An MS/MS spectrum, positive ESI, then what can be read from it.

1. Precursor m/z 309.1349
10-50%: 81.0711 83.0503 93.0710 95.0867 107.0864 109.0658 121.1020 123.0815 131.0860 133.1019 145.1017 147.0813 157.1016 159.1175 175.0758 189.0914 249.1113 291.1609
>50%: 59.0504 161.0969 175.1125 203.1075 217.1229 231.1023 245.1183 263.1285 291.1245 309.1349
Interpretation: Likely formula C16H20O6 ([M+H]+, ion C16H21O6+). Estimated probability 0.82. RT = 6.0 min.
Assigned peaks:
  59.0504 C3H7O+
  81.0711 C6H9+
  83.0503 C5H7O+
  93.0710 C7H9+
  95.0867 C7H11+
  107.0864 C8H11+
  109.0658 C7H9O+
  131.0860 C10H11+
  145.1017 C11H13+
  147.0813 C10H11O+
  157.1016 C12H13+
  159.1175 C12H15+
  161.0969 C11H13O+
  175.0758 C11H11O2+
  175.1125 C12H15O+
  189.0914 C12H13O2+
  203.1075 C13H15O2+
  217.1229 C14H17O2+
  231.1023 C14H15O3+
  245.1183 C15H17O3+
  263.1285 C15H19O4+
  291.1245 C16H19O5+
  309.1349 C16H21O6+ (precursor)

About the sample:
Listed for the study as a whole: Synechococcus, environmental samples
MS platform: Q Exactive
Method: Pos mode, MS2
Study: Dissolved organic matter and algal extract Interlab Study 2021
